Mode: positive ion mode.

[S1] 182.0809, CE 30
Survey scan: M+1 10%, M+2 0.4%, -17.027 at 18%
60-100% | 136.076 [C8H10NO+]
25-60% | 123.044 [C7H7O2+], 165.054 [C9H9O3+]
5-25% | 91.054 [C7H7+], 119.049 [C8H7O+], 147.044 [C9H7O2+]
0-5% | 95.049 [C6H7O+], 182.081 [precursor]
Result: Level 2: Tyrosine | C9H11NO3 | [M+H]+ | NC(Cc1ccc(O)cc1)C(=O)O. It comes off at 83 s.

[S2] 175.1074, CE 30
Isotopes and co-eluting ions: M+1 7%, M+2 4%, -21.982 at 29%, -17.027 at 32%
60-100% | 72.081 [C4H10N+], 118.086 [C5H12NO2+]
25-60% | 70.066 [C4H8N+], 129.102 [C6H13N2O+]
5-25% | 60.056, 71.049, 88.076, 116.070 [C5H10NO2+], 130.050, 130.065, 130.086 [C6H12NO2+], 132.044, 134.081, 157.076, 158.060
0-5% | 87.044 [C4H7O2+], 88.021, 130.032, 130.097, 175.107 [precursor]
Result: [M+H]+ of C7H14N2O3. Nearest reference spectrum Gly-Val, CC(C)C(NC(=O)CN)C(=O)O; the fit is partial, so an isomer is as likely. It comes off at 85 s.

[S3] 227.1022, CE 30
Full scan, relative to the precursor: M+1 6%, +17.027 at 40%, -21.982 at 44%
60-100% | 84.044 [C4H6NO+], 116.070 [C5H10NO2+]
25-60% | 70.066 [C4H8N+], 227.101 [precursor]
5-25% | 110.071, 139.039 [C7H7O3+], 144.997, 154.050 [C7H8NO3+], 181.097 [C9H13N2O2+], 199.008, 209.091 [C10H13N2O3+]
0-5% | 55.018, 84.081 [C5H10N+], 112.050, 130.981, 182.044 [C8H8NO4+]
Result: [M+H]+ of C10H14N2O4. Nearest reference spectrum PyroGlu-Pro, O=C1CCC(C(=O)N2CCCC2C(=O)O)N1; the fit is partial, so an isomer is as likely. Class: Organic acids and derivatives / Carboxylic acids and derivatives. It comes off at 58 s.

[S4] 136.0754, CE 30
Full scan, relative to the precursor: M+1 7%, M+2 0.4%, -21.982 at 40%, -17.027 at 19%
60-100% | 91.054 [C7H7+]
25-60% | 119.049 [C8H7O+], 136.076 [precursor]
5-25% | 70.932, 70.935
0-5% | 77.060, 109.064 [C7H9O+], 114.075
Result: Ion formula C8H10NO+; adduct and structure open. Confidence 1.00. It comes off at 79 s.

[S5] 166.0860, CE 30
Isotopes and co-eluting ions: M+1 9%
60-100% | 120.081 [C8H10N+]
0-5% | 103.054 [C8H7+], 121.084, 131.049 [C9H7O+], 166.086 [precursor]
Result: Neutral formula C9H11NO2 ([M+H]+); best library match Phenylalanine, SMILES NC(Cc1ccccc1)C(=O)O. (Organic acids and derivatives / Carboxylic acids and derivatives). It comes off at 88 s.

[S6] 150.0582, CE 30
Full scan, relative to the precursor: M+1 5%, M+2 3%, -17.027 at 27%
60-100% | 56.050 [C3H6N+], 104.053 [C4H10NS+], 133.031 [C5H9O2S+]
25-60% | 61.011 [C2H5S+], 102.055 [C4H8NO2+]
5-25% | 74.024 [C2H4NO2+], 74.060 [C3H8NO+], 87.026 [C4H7S+], 150.058 [precursor]
0-5% | 85.028 [C4H5O2+]
Result: Methionine, C5H11NO2S, [M+H]+, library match (level 2). SMILES CSCCC(N)C(=O)O. Belongs to Organic acids and derivatives > Carboxylic acids and derivatives. It comes off at 78 s.

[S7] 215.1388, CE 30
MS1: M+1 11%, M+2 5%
60-100% | 70.066 [C4H8N+ pyrrolinium (proline/pyrrolidine immonium)], 72.081 [C4H10N+ valine immonium], 116.070 [C5H10NO2+ (piece *N1CCCC1C(=O)O)]
25-60% | 215.139 [precursor]
0-5% | 55.055 [C4H7+], 169.097
Result: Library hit: Valylproline; C10H18N2O3; [M+H]+; CC(C)C(N)C(=O)N1CCCC1C(=O)O. Compound class: Carboxylic acids and derivatives. It comes off at 53 s.

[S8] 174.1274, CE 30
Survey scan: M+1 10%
60-100% | 72.081 [C4H10N+], 174.127 [precursor]
25-60% | 118.086, 129.102
5-25% | 60.056, 70.065 [C4H8N+], 118.065 [C8H8N+], 130.064 [C9H8N+], 132.044, 132.080 [C9H10N+], 158.060, 159.104
0-5% | 86.060, 88.022, 106.065, 116.070, 128.070, 130.032, 144.081 [C10H10N+], 145.088, 157.076, 158.095
Result: Ion formula C12H16N+; adduct and structure open. Confidence 0.98. It comes off at 85 s.
Ranked candidates for C12H15N [M+H]+: 2,2,4-Trimethyl-1,2-dihydroquinoline, CC1=CC(C)(C)Nc2ccccc21 0.31; none of these 0.69

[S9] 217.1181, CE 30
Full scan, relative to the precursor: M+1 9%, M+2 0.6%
60-100% | 116.070 [C5H10NO2+ (piece *N1CCCC1C(=O)O)]
25-60% | 74.060 [C3H8NO+]
5-25% | 70.066 [C4H8N+ pyrrolinium (proline/pyrrolidine immonium)], 199.107 [C9H15N2O3+], 217.118 [precursor]
0-5% | 56.050 [C3H6N+]
Result: H-thr-pro-oh, C9H16N2O4, [M+H]+, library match (level 2). SMILES OC(C)C(N)C(=O)N1CCCC1C(=O)O. (Carboxylic acids and derivatives). It comes off at 77 s.

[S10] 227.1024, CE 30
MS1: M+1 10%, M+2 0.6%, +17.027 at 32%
60-100% | 116.070 [C5H10NO2+]
25-60% | 70.065 [C4H8N+ pyrrolinium (proline/pyrrolidine immonium)], 84.044 [C4H6NO+ (piece *C1CCC(=O)N1)], 227.102 [precursor]
5-25% | 181.097 [C9H13N2O2+], 209.092 [C10H13N2O3+]
Result: [M+H]+, C10H14N2O4, O=C1CCC(C(=O)N2CCCC2C(=O)O)N1, PyroGlu-Pro [level 2]. Belongs to Organic acids and derivatives > Carboxylic acids and derivatives. It comes off at 78 s.

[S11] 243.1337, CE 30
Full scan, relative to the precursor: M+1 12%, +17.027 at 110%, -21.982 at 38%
60-100% | 84.044 [C4H6NO+], 86.096 [C5H12N+], 132.102 [C6H14NO2+], 197.128 [C10H17N2O2+]
5-25% | 129.066 [C5H9N2O2+], 243.134 [precursor]
0-5% | 69.071 [C5H9+], 102.055, 141.066
Result: Level 3: related to the [M+H]+ ion of Pyroglutamylvaline, CC(C)C(NC(=O)C1CCC(=O)N1)C(=O)O, with +CH2 (+14.0157 Da). Likely C11H18N2O4, observed as [M+H]+. Probably one more CH2 (methylated form or homolog); the site is not known. The link is tentative. It comes off at 94 s.

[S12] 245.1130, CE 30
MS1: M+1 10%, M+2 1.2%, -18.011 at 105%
60-100% | 84.044 [C4H6NO+], 116.070 [C5H10NO2+], 227.102 [C10H15N2O4+]
25-60% | 70.065 [C4H8N+]
5-25% | 86.096 [C5H12N+], 102.055 [C4H8NO2+], 113.034 [C4H5N2O2+], 133.060 [C4H9N2O3+], 134.044 [C4H8NO4+], 181.097 [C9H13N2O2+], 209.092 [C10H13N2O3+]
0-5% | 72.081, 84.081 [C5H10N+], 88.039 [C3H6NO2+], 130.050, 147.076 [C5H11N2O3+], 209.056, 228.106
Result: Ion formula C10H17N2O5+; adduct and structure open. Likely class: Carboxylic acids and derivatives. Confidence 1.00. It comes off at 78 s.

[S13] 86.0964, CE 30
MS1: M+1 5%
60-100% | 69.070 [C5H9+], 86.096 [precursor]
25-60% | 57.058
5-25% | 56.050 [C3H6N+], 58.066 [C3H8N+]
0-5% | 67.055
Result: Ion formula C5H12N+; adduct and structure open. Confidence 1.00. It comes off at 52 s.

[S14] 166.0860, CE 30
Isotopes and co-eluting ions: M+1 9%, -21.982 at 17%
60-100% | 120.081 [C8H10N+]
0-5% | 103.054 [C8H7+], 107.049 [C7H7O+], 121.084, 131.049 [C9H7O+], 166.086 [precursor]
Result: C9H11NO2, seen as [M+H]+. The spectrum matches Phenylalanine, NC(Cc1ccccc1)C(=O)O (MSI level 2). Isomers are not excluded. It comes off at 57 s.

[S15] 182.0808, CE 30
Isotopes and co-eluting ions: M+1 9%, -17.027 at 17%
60-100% | 136.075 [C8H10NO+]
25-60% | 123.044 [C7H7O2+], 165.054 [C9H9O3+]
5-25% | 91.054 [C7H7+], 119.049 [C8H7O+], 147.044 [C9H7O2+]
0-5% | 95.049 [C6H7O+], 182.081 [precursor]
Result: C9H11NO3, seen as [M+H]+. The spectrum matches Tyrosine, NC(Cc1ccc(O)cc1)C(=O)O (MSI level 2). It comes off at 51 s.

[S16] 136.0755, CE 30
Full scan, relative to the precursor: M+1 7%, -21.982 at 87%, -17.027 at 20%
60-100% | 91.054 [C7H7+]
25-60% | 119.049 [C8H7O+], 136.076 [precursor]
5-25% | 75.887, 119.017, 126.994
Result: Ion formula C8H10NO+; adduct and structure open. May be an in-source fragment. Confidence 1.00. It comes off at 54 s.

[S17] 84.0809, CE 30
60-100% | 84.081 [precursor]
25-60% | 56.050 [C3H6N+]
5-25% | 57.034, 67.017
0-5% | 55.055 [C4H7+], 67.055 [C5H7+]
Result: Ion formula C5H10N+; adduct and structure open. May be an in-source fragment. Confidence 1.00. It comes off at 65 s.

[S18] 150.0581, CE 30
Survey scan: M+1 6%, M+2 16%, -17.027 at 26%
60-100% | 56.050 [C3H6N+], 104.053 [C4H10NS+]
25-60% | 61.011 [C2H5S+], 102.055 [C4H8NO2+], 133.031 [C5H9O2S+]
5-25% | 74.024 [C2H4NO2+], 74.060 [C3H8NO+], 84.044 [C4H6NO+], 87.026 [C4H7S+], 150.058 [precursor]
Result: Putatively Methionine (C5H11NO2S, [M+H]+): CSCCC(N)C(=O)O. (Organic acids and derivatives / Carboxylic acids and derivatives). It comes off at 52 s.

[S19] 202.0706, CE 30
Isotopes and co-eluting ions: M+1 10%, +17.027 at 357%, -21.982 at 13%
60-100% | 202.071 [precursor]
25-60% | 128.070 [C6H10NO2+], 156.065 [C7H10NO3+]
5-25% | 84.044 [C4H6NO+], 85.048, 90.055 [C3H8NO2+], 91.058, 102.055 [C4H8NO2+], 142.050 [C6H8NO3+]
0-5% | 56.050, 70.029 [C3H4NO+], 70.066 [C4H8N+], 84.081, 88.087, 114.055 [C5H8NO2+], 116.070 [C5H10NO2+], 120.081, 130.050 [C5H8NO3+], 184.097
Result: Ion formula C8H12NO5+; adduct and structure open. Confidence 0.97. It comes off at 50 s.

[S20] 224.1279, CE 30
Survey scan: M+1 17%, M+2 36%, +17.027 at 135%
60-100% | 162.055 [C9H8NO2+], 224.128 [precursor]
25-60% | 93.070 [C7H9+], 165.055 [C9H9O3+]
5-25% | 58.066 [C3H8N+], 79.054 [C6H7+], 121.065 [C8H9O+], 121.084, 155.975, 200.972
0-5% | 60.081 [C3H10N+], 91.054 [C7H7+], 163.058, 177.956
Result: Ion formula C12H18NO3+; adduct and structure open. Confidence 0.99. It comes off at 87 s.

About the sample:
Mass spectrometer: Thermo Scientific Q Exactive Plus
